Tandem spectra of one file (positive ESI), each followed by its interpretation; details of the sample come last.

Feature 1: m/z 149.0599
major (> 40 %): 103.0545 [C8H7+ loss of CH2O2], 107.0494 [C7H7O+ loss of C2H2O], 104.0530, 79.0545 [C6H7+ loss of C3H2O2] | moderate (10–40 %): 56.0500, 84.0446, 133.0323, 102.0552, 93.0700 [C7H9+ loss of C2O2], 121.0652 [C8H9O+ loss of CO], 61.0111, 131.0497 [C9H7O+ loss of H2O] | minor (≤ 10 %): 104.0577, 128.0197, 149.0600 [C9H9O2+ precursor], 130.0504, 85.0479, 87.0265, 108.0527, 100.0245, 91.0544, 74.0604
Ion C9H9O2+, likely [M+H]+ of C9H8O2; structure open. Retention time: 0.5 min.

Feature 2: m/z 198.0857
major (> 40 %): 198.0857 [C6H13N3NaO3+ precursor], 138.0531 [C5H9NNaO2+ loss of CH4N2O], 153.0638 [C5H10N2NaO2+ loss of CH3NO] | moderate (10–40 %): 181.0588 [C6H10N2NaO3+ loss of NH3], 155.0794 [C5H12N2NaO2+ loss of HNCO], 179.0908, 152.0821, 137.0690 [C5H10N2NaO+ loss of CH3NO2], 180.0748 [C6H11N3NaO2+ loss of H2O], 176.0409 | minor (≤ 10 %): 158.0300, 139.0564, 180.0941, 110.0716, 86.0966, 62.9822, 85.0286, 90.9768, 154.0670, 130.0354, 139.0162, 159.0277
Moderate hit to Citrulline, NC(=O)NCCCC(N)C(=O)O; C6H13N3O3 as [M+Na]+. The formula is firmer than the structure. Class: Organic acids and derivatives / Carboxylic acids and derivatives. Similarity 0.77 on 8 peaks. Retention time: 0.3 min.

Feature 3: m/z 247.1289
major (> 40 %): 86.0966 [C5H12N+ loss of C5H7NO5], 72.0811 [C4H10N+ loss of C6H9NO5], 70.0655 [C4H8N+ loss of C6H11NO5] | moderate (10–40 %): 118.0866 [C5H12NO2+ loss of C5H7NO3], 84.0446 [C4H6NO+ loss of C6H13NO4], 84.0810 [C5H10N+ loss of C5H9NO5], 120.0812 [C8H10N+ loss of C2H9NO5], 130.0504 [C5H8NO3+ loss of C5H11NO2], 184.0975 [C9H14NO3+ loss of CH5NO2] | minor (≤ 10 %): 247.1293 [C10H19N2O5+ precursor], 148.0609 [C5H10NO4+ loss of C5H9NO], 87.0999, 129.1027 [C6H13N2O+ loss of C4H6O4], 230.1026 [C10H16NO5+ loss of NH3], 110.0716, 130.0868 [C6H12NO2+ loss of C4H7NO3], 183.1135 [C9H15N2O2+ loss of CH2O2 + H2O], 102.0551 [C4H8NO2+ loss of C6H11NO3], 201.1241 [C9H17N2O3+ loss of CH2O2], 202.1084 [C9H16NO4+ loss of CH3NO], 69.0703, 114.0376
Ion C10H19N2O5+, likely [M+H]+ of C10H18N2O5; structure open. Class: Carboxylic acids and derivatives. Retention time: 0.5 min.
Possible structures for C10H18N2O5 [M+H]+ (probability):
gamma-glutamylvaline, CC(C)C(NC(=O)CCC(N)C(=O)O)C(=O)O 0.25
H-glu-val-oh, CC(C)C(NC(=O)C(N)CCC(=O)O)C(=O)O 0.07
Asp-Ile, CCC(C)C(NC(=O)C(N)CC(=O)O)C(=O)O 0.05
2-amino-5-[[(1S)-1-carboxybutyl]amino]-5-oxopentanoic acid, CCCC(NC(=O)CCC(N)C(=O)O)C(=O)O 0.04
something else 0.59

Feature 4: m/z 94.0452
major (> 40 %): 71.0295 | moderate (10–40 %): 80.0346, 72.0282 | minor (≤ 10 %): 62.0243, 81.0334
No annotation. Retention time: 0.5 min.

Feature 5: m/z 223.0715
major (> 40 %): 162.0551 [C9H8NO2+ loss of CH3NO2], 108.0446 [C6H6NO+ loss of C4H5NO3], 86.0966, 136.0763 [C8H10NO+ loss of C2HNO3] | moderate (10–40 %): 178.0504 [C9H8NO3+ loss of CH3NO], 206.0453 [C10H8NO4+ loss of NH3], 84.0810, 72.0811, 178.0728, 165.0549 [C9H9O3+ loss of CH2N2O], 138.0556 [C7H8NO2+ loss of C3H3NO2], 70.0655 [C4H8N+ loss of C6H3NO4], 130.0868, 129.1027, 87.0442 [C4H7O2+ loss of C6H4N2O2], 147.1133, 205.0978, 182.0818, 74.0604, 80.0497 [C5H6N+ loss of C5H5NO4], 101.0600, 123.0921 [C7H11N2+ loss of C3O4]
Ion formula C10H11N2O4+; adduct and structure open. Retention time: 0.5 min.

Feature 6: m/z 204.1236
major (> 40 %): 158.1178 [C8H16NO2+ loss of CH2O2], 86.0966 [C5H12N+ loss of C4H6O4], 162.0551 | moderate (10–40 %): 138.0555 [C7H8NO2+ loss of C2H10O2], 126.0554 [C6H8NO2+ loss of C3H10O2], 140.0712 [C7H10NO2+ loss of C2H8O2], 86.0602 [C4H8NO+ loss of C5H10O3], 84.0446 [C4H6NO+ loss of C5H12O3], 87.0999, 84.0810 [C5H10N+ loss of C4H8O4], 144.0660 [C6H10NO3+ loss of C3H8O], 60.0449 [C2H6NO+ loss of C7H12O3], 90.0550 [C3H8NO2+ loss of C6H10O2], 88.0394 [C3H6NO2+ loss of C6H12O2], 204.1238 [C9H18NO4+ precursor], 98.0966 [C6H12N+ loss of C3H6O4], 72.0811 [C4H10N+ loss of C5H8O4], 144.1023 [C7H14NO2+ loss of C2H4O2], 168.0659, 120.0812 [C8H10N+ loss of CH8O4] | minor (≤ 10 %): 159.1210, 69.0703 [C5H9+ loss of C4H9NO4]
Ion formula C9H18NO4+; adduct and structure open. Class: Carboxylic acids and derivatives. Retention time: 0.5 min.

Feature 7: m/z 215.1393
major (> 40 %): 70.0655 [C4H8N+ loss of C6H11NO3] | moderate (10–40 %): 72.0811 [C4H10N+ loss of C6H9NO3], 215.1393 [C10H19N2O3+ precursor], 116.0709 [C5H10NO2+ loss of C5H9NO], 84.0809 [C5H10N+ loss of C5H9NO3], 86.0966 [C5H12N+ loss of C5H7NO3] | minor (≤ 10 %): 184.1086, 129.1026 [C6H13N2O+ loss of C4H6O2], 130.0867 [C6H12NO2+ loss of C4H7NO], 198.1243, 71.0688, 147.1132 [C6H15N2O2+ loss of C4H4O], 197.0929, 114.0665, 169.1338, 144.1023, 179.0819, 84.0446, 110.0715, 198.0769, 152.0709
Ion C10H19N2O3+, likely [M+H]+ of C10H18N2O3; structure open. Class: Carboxylic acids and derivatives. Retention time: 0.4 min.
Possible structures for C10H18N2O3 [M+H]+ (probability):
H-Pro-Val-OH, CC(C)C(NC(=O)C1CCCN1)C(=O)O 0.16
something else 0.84

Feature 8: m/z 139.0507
major (> 40 %): 139.0507 [C6H7N2O2+ precursor], 121.0399 [C6H5N2O+ loss of H2O] | moderate (10–40 %): 95.0605 [C5H7N2+ loss of CO2], 93.0448 [C5H5N2+ loss of CH2O2] | minor (≤ 10 %): 122.0433, 56.9653, 100.0244, 112.0396, 97.0398 [C4H5N2O+ loss of C2H2O]
[M+H]+ of Urocanic acid (C6H6N2O2); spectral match. n1c[nH]cc1C=CC(=O)O Isomers are not excluded. Class: Organoheterocyclic compounds > Azoles. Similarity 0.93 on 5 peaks. Retention time: 0.3 min.

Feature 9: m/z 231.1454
major (> 40 %): 114.0665 [C4H8N3O+ loss of C5H11NO2] | moderate (10–40 %): 231.1454 [C9H19N4O3+ precursor], 126.0918 [C7H12NO+ loss of C2H7N3O2], 72.0811 [C4H10N+ loss of C5H9N3O3] | minor (≤ 10 %): 86.0966 [C5H12N+ loss of C4H7N3O3], 84.0810 [C5H10N+ loss of C4H9N3O3], 128.1074 [C7H14NO+ loss of C2H5N3O2], 134.0817 [C5H12NO3+ loss of C4H7N3], 118.0866 [C5H12NO2+ loss of C4H7N3O], 189.1240 [C8H17N2O3+ loss of CH2N2], 115.0698, 129.1027, 70.0655, 114.0916, 116.0709
Ion C9H19N4O3+, likely [M+H]+ of C9H18N4O3; structure open. Class: Carboxylic acids and derivatives. Retention time: 0.5 min.
Possible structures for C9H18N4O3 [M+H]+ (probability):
CC(C)C(NC(=O)CN(C)C(=N)N)C(=O)O 0.30
CC(NC(=N)N)C(=O)NC(C(=O)O)C(C)C (in silico) 0.07
something else 0.63

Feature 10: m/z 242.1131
major (> 40 %): 210.0879 [C9H12N3O3+ loss of CH4O], 242.1136 [C10H16N3O4+ precursor], 127.0507 [C5H7N2O2+ loss of C5H9NO2] | moderate (10–40 %): 164.0822 [C8H10N3O+ loss of C2H6O3], 214.1192 [C9H16N3O3+ loss of CO], 86.0966 [C5H12N+ loss of C5H4N2O4], 70.0655 [C4H8N+ loss of C6H8N2O4], 84.0810 [C5H10N+ loss of C5H6N2O4], 74.0604 [C3H8NO+ loss of C7H8N2O3], 117.0549 [C5H9O3+ loss of C5H7N3O], 72.0811 [C4H10N+ loss of C6H6N2O4], 99.0442 [C5H7O2+ loss of C5H9N3O2], 112.0508 [C4H6N3O+ loss of C6H10O3] | minor (≤ 10 %): 211.0916, 129.1027 [C6H13N2O+ loss of C4H3NO3], 196.1087 [C9H14N3O2+ loss of CH2O2], 84.0446 [C4H6NO+ loss of C6H10N2O3], 197.1293, 83.0606 [C4H7N2+ loss of C6H9NO4], 132.1024 [C6H14NO2+ loss of C4H2N2O2], 130.0867 [C6H12NO2+ loss of C4H4N2O2], 114.0666 [C4H8N3O+ loss of C6H8O3]
Ion C10H16N3O4+, likely [M+H]+ of C10H15N3O4; structure open. Retention time: 0.5 min.
Possible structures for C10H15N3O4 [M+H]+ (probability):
COCCC(=O)NC(Cc1cnc[nH]1)C(=O)O 0.34
2-imino-3-methylene-5-(carboxy-threoninyl)pyrrolidine, C=C1CC(C(=O)NC(C(=O)O)C(C)O)NC1=N 0.04
something else 0.62

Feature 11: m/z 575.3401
major (> 40 %): 86.0966 [C5H12N+], 229.1186 [C10H17N2O4+], 72.0811 [C4H10N+], 201.1241 [C9H17N2O3+], 234.1451 [C9H20N3O4+], 129.1027 [C6H13N2O+], 575.3405 [C25H47N6O9+ precursor], 147.1133 [C6H15N2O2+], 84.0810 [C5H10N+] | moderate (10–40 %): 130.0868 [C6H12NO2+], 347.2294 [C15H31N4O5+], 216.1346 [C9H18N3O3+], 215.1392 [C10H19N2O3+], 102.0552 [C4H8NO2+], 70.0655 [C4H8N+] | minor (≤ 10 %): 235.1483, 230.1225, 101.1076 [C5H13N2+], 202.1278, 183.1133 [C9H15N2O2+], 173.1290 [C8H17N2O2+], 87.0999
Ion C25H47N6O9+, likely [M+H]+ of C25H46N6O9; structure open. Class: Carboxylic acids and derivatives. Retention time: 0.6 min.
Possible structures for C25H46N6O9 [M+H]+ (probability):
CCC(C)C(NC(=O)C(CCC(=O)O)NC(=O)C(N)C(C)C)C(=O)NC(CO)C(=O)NC(CCCCN)C(=O)O (in silico) 0.13
something else 0.87

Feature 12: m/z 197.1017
major (> 40 %): 138.0531 [C5H9NNaO2+ loss of CH5N3], 179.0908 [C6H12N4NaO+ loss of H2O], 153.0638, 137.0691 [C5H10N2NaO+ loss of CH4N2O] | moderate (10–40 %): 181.0588, 180.0748 [C6H11N3NaO2+ loss of NH3], 155.0794 [C5H12N2NaO2+ loss of CH2N2], 197.1015 [C6H14N4NaO2+ precursor], 162.0639, 152.0822 | minor (≤ 10 %): 180.0943, 176.0409, 139.0561, 110.0716 [C5H8N3+ loss of CH6NNaO2], 82.0377, 158.0300, 139.0160, 84.0810, 128.0197, 86.0966, 114.0664, 130.0354
[M+Na]+ of C6H14N4O2. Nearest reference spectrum Arginine, N=C(N)NCCCC(N)C(=O)O; the fit is partial, so an isomer is as likely. (Organic acids and derivatives / Carboxylic acids and derivatives). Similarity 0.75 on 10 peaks. Retention time: 0.2 min.

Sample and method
Organism: Mus musculus
Instrument: Q-Exactive
Preparation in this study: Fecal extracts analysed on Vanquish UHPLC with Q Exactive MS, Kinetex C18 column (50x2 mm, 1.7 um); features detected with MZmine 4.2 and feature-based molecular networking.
Material: feces
Genotype: Apoe knockout
Data set: ApoEKO IHC mousegut
Repository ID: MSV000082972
